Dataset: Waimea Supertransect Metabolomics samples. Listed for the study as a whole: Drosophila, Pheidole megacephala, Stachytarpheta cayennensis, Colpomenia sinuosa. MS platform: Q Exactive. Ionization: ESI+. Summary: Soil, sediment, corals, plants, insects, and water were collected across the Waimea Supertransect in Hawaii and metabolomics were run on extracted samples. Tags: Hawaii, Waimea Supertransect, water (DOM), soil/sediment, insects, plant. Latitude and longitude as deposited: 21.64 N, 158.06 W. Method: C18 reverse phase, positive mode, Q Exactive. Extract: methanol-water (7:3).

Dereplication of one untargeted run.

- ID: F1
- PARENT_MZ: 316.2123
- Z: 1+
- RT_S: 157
(102.092 100) "C5H12NO+",
(316.212 46) "C16H30NO5+ (precursor)",
(123.117 23) "C9H15+",
(81.071 5) "C6H9+",
(115.039 4) "C5H7O3+",
(84.081 4),
(128.107 3),
(184.170 2),
(309.225 2),
(208.956 1),
(133.050 1)
$$$$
C16H30NO5+; most likely C16H29NO5 as [M+H]+. No structure assigned. Class: Fatty Acyls. Confidence 0.91.
Candidates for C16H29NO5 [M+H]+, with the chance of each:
- 11% COC(=O)CCC(=O)OCCN1C(C)(C)CC(O)CC1(C)C
- 3% CC1(C)CC(OC(=O)CCCC(=O)O)CC(C)(C)N1CCO (in silico)
- 3% COC(=O)CCC(=O)OC1CC(C)(C)N(CCO)C(C)(C)C1 (in silico)
- 83% none of these

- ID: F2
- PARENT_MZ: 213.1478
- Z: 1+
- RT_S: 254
(137.096 100) "C9H13O+ (loss of C3H8O2)",
(121.101 63) "C9H13+ (loss of C3H8O3)",
(149.133 54) "C11H17+ (loss of CH2O2 + H2O)",
(195.138 51) "C12H19O2+ (loss of H2O)",
(177.127 50) "C12H17O+ (loss of 2 H2O)",
(213.146 38),
(109.102 37) "C8H13+",
(135.117 27) "C10H15+ (loss of C2H6O3)",
(107.086 24) "C8H11+",
(111.081 17) "C7H11O+",
(119.086 17) "C9H11+ (loss of C3H10O3)",
(93.070 16) "C7H9+",
(159.117 14) "C12H15+ (loss of 3 H2O)",
(95.086 10) "C7H11+",
(83.086 9) "C6H11+",
(85.065 8) "C5H9O+",
(153.127 8) "C10H17O+ (loss of C2H4O2)",
(158.052 6),
(123.081 6) "C8H11O+ (loss of C4H10O2)",
(155.107 6) "C9H15O2+ (loss of C3H6O)",
(81.071 6) "C6H9+",
(99.044 5) "C5H7O2+",
(135.080 5) "C9H11O+ (loss of C3H10O2)",
(79.055 5) "C6H7+",
(97.065 5) "C6H9O+",
(149.047 5),
(109.065 5) "C7H9O+",
(88.076 4)
$$$$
C12H21O3+; most likely C12H20O3 as [M+H]+. No structure assigned. Confidence 0.94.

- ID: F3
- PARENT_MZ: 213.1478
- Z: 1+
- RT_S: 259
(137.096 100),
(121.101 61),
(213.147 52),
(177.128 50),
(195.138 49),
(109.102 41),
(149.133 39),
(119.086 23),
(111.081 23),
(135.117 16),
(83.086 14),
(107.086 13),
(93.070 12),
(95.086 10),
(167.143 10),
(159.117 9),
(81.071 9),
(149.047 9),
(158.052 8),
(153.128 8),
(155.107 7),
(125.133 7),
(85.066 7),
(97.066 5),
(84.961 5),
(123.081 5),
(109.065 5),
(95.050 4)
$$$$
Unknown.

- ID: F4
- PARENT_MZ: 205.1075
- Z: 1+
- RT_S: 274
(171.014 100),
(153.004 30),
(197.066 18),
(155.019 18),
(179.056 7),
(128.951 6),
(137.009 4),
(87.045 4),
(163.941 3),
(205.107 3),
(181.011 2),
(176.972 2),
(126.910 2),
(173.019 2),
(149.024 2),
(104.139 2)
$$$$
No annotation.

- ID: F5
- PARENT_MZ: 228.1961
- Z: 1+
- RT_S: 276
(95.086 100) "C7H11+",
(175.148 63) "C13H19+ (loss of 2 H2O + NH3)",
(109.102 61) "C8H13+",
(163.940 40),
(81.071 38) "C6H9+",
(83.086 31) "C6H11+",
(163.965 27),
(193.159 26) "C13H21O+ (loss of H2O + NH3)",
(97.102 21) "C7H13+",
(119.975 21),
(128.951 20),
(116.952 20),
(133.101 19) "C10H13+ (loss of C3H13NO2)",
(119.086 18) "C9H11+",
(147.117 14) "C11H15+ (loss of C2H11NO2)",
(186.956 13),
(145.954 13),
(181.951 13),
(93.070 13) "C7H9+",
(117.960 13),
(118.968 11),
(228.196 11) "C13H26NO2+ (precursor)",
(149.133 10) "C11H17+ (loss of C2H9NO2)",
(211.169 10) "C13H23O2+ (loss of NH3)",
(105.935 9),
(137.096 9),
(151.148 9) "C11H19+ (loss of C2H7NO2)",
(97.065 8) "C6H9O+"
$$$$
Ion formula C13H26NO2+; adduct and structure open. Class: Fatty Acyls. Confidence 1.00.

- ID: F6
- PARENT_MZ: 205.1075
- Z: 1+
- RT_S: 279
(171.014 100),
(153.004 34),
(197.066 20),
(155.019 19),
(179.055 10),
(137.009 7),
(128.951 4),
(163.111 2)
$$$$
Unknown.

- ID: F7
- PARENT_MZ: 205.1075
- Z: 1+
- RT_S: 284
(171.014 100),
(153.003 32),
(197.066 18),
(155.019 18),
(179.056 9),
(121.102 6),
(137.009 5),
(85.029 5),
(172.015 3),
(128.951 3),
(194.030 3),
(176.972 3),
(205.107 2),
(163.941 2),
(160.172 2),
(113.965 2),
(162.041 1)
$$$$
Unassigned.

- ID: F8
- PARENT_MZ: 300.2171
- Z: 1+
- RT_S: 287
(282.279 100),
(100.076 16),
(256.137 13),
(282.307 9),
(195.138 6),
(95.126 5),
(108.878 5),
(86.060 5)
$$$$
Not annotated.

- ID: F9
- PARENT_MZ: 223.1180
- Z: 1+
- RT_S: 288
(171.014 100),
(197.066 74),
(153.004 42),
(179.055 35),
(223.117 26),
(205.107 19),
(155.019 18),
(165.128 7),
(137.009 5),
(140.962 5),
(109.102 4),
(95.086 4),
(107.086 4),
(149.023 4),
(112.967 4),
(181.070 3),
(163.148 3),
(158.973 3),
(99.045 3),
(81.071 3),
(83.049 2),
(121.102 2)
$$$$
No annotation.

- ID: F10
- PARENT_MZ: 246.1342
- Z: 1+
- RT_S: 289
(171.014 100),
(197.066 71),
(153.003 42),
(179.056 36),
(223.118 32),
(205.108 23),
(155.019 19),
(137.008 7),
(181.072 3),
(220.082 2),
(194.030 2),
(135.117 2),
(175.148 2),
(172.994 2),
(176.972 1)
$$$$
Not annotated.

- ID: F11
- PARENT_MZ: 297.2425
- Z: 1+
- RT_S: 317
(95.086 100) "C7H11+",
(279.232 90) "C18H31O2+ (loss of H2O)",
(81.071 72) "C6H9+",
(109.102 48) "C8H13+",
(121.101 44) "C9H13+",
(261.222 42) "C18H29O+ (loss of 2 H2O)",
(83.086 27) "C6H11+",
(93.070 26) "C7H9+",
(297.241 26) "C18H33O3+ (precursor)",
(221.190 23),
(135.117 23) "C10H15+",
(123.117 19) "C9H15+",
(147.117 19) "C11H15+",
(97.102 18) "C7H13+",
(107.086 17) "C8H11+",
(161.132 17) "C12H17+",
(97.065 12) "C6H9O+",
(79.055 11) "C6H7+",
(233.227 10) "C17H29+ (loss of CH2O2 + H2O)",
(119.086 10) "C9H11+",
(111.081 10) "C7H11O+",
(133.101 9) "C10H13+",
(125.096 9) "C8H13O+",
(149.133 9) "C11H17+",
(137.133 9) "C10H17+",
(105.070 8) "C8H9+",
(232.928 8),
(243.212 8) "C18H27+ (loss of 3 H2O)"
$$$$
Ion formula C18H33O3+; adduct and structure open. Confidence 1.00.

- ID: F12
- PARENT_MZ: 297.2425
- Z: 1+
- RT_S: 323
(279.232 100) "C18H31O2+ (loss of H2O)",
(95.086 66) "C7H11+",
(81.071 57) "C6H9+",
(261.221 44),
(147.117 39) "C11H15+",
(99.081 32) "C6H11O+",
(109.102 32) "C8H13+",
(121.101 29) "C9H13+",
(93.070 23) "C7H9+",
(139.112 22) "C9H15O+",
(123.117 22) "C9H15+",
(107.086 21) "C8H11+",
(297.239 18),
(97.102 17) "C7H13+",
(83.086 16) "C6H11+",
(79.055 15) "C6H7+",
(232.929 15),
(243.211 14) "C18H27+ (loss of 3 H2O)",
(133.102 14) "C10H13+",
(135.117 14) "C10H15+",
(137.132 13) "C10H17+",
(165.128 13) "C11H17O+",
(163.148 11) "C12H19+",
(161.133 11) "C12H17+",
(97.065 10) "C6H9O+",
(105.071 10) "C8H9+",
(119.086 10) "C9H11+",
(131.086 8) "C10H11+"
$$$$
Ion formula C18H33O3+; adduct and structure open. Confidence 1.00.

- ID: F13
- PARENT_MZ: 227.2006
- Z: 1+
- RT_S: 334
(109.102 100) "C8H13+",
(123.117 100) "C9H15+",
(151.148 95) "C11H19+ (loss of C3H8O2)",
(191.180 89) "C14H23+ (loss of 2 H2O)",
(121.101 78) "C9H13+",
(95.086 77) "C7H11+",
(135.117 57),
(90.977 51),
(107.086 48) "C8H11+",
(149.132 44) "C11H17+ (loss of C3H10O2)",
(81.070 32) "C6H9+",
(83.086 24) "C6H11+",
(127.112 22) "C8H15O+",
(125.096 22) "C8H13O+",
(186.185 21),
(227.202 18) "C14H27O2+ (precursor)",
(167.144 17) "C11H19O+ (loss of C3H8O)",
(85.065 14) "C5H9O+",
(97.102 14) "C7H13+",
(117.980 12),
(209.191 12) "C14H25O+ (loss of H2O)",
(93.070 11) "C7H9+",
(139.112 11) "C9H15O+ (loss of C5H12O)",
(114.957 11),
(111.117 10) "C8H15+",
(161.970 9),
(137.132 9) "C10H17+ (loss of C4H10O2)",
(99.081 8) "C6H11O+"
$$$$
Ion formula C14H27O2+; adduct and structure open. Confidence 1.00.

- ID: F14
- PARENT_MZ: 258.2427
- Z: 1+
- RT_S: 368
(230.248 100) "C14H32NO+ (loss of CO)",
(258.243 99) "C15H32NO2+ (precursor)",
(240.232 38) "C15H30NO+ (loss of H2O)",
(212.237 9),
(85.102 3),
(241.217 2),
(86.061 2),
(90.056 1)
$$$$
C15H32NO2+; most likely C15H31NO2 as [M+H]+. No structure assigned. Confidence 0.94.

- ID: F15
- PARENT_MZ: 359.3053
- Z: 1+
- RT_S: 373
(359.306 100) "C23H39N2O+ (precursor)",
(224.201 55) "C14H26NO+",
(136.112 30) "C9H14N+",
(342.278 3),
(309.666 1),
(264.117 1),
(330.130 1),
(140.144 1)
$$$$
Ion formula C23H39N2O+; adduct and structure open. Confidence 0.96.

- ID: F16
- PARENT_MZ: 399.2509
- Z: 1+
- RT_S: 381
(199.073 100) "C6H16O5P+",
(299.161 36),
(101.096 33) "C6H13O+",
(83.086 27) "C6H11+",
(98.985 22) "H4O4P+",
(143.011 21) "C2H8O5P+",
(399.251 9) "C18H40O7P+ (precursor)",
(309.669 7),
(254.149 5),
(140.008 5)
$$$$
[M+H]+, C18H39O7P, CCCCOCCOP(=O)(OCCOCCCC)OCCOCCCC, Tri(butoxyethyl)phosphate [level 2] Regioisomers cannot be ruled out by MS2. Class: Organic acids and derivatives / Organic phosphoric acids and derivatives.

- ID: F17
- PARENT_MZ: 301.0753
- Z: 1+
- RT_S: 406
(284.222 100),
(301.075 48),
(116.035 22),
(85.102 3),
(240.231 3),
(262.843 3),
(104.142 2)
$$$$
Unassigned.

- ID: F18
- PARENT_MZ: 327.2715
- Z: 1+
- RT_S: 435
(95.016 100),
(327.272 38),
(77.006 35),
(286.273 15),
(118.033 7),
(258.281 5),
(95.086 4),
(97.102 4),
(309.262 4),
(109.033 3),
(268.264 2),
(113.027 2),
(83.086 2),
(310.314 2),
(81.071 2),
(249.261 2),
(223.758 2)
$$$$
Unknown.

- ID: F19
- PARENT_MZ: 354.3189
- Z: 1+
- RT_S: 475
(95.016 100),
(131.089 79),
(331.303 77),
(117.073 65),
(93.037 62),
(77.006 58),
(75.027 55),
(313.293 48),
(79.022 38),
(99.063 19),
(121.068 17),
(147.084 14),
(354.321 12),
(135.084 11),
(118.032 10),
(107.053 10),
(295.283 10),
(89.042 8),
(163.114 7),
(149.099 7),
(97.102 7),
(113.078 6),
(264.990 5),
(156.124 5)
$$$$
Not annotated.

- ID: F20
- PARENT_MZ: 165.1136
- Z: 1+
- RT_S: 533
(148.087 100) "C8H10N3+ (loss of NH3)",
(165.114 90) "C8H13N4+ (precursor)",
(107.061 84) "C6H7N2+ (loss of C2H6N2)",
(83.061 63) "C4H7N2+ (loss of C4H6N2)",
(124.087 51) "C6H10N3+ (loss of C2H3N)",
(122.072 2),
(123.067 2)
$$$$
Ion formula C8H13N4+; adduct and structure open. Confidence 1.00.

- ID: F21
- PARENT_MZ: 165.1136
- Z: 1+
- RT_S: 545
(148.087 100) "C8H10N3+ (loss of NH3)",
(165.114 87) "C8H13N4+ (precursor)",
(107.061 79) "C6H7N2+ (loss of C2H6N2)",
(83.061 57) "C4H7N2+ (loss of C4H6N2)",
(124.087 44) "C6H10N3+ (loss of C2H3N)",
(123.092 2),
(161.008 2)
$$$$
Ion formula C8H13N4+; adduct and structure open. Confidence 1.00.

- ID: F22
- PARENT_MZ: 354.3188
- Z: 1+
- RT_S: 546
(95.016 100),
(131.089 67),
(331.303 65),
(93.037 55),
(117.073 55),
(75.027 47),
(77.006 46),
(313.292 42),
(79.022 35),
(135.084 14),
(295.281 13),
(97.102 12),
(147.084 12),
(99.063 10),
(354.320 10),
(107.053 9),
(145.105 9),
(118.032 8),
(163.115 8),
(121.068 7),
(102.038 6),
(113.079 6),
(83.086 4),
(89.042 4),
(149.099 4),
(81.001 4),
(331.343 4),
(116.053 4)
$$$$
Unassigned.
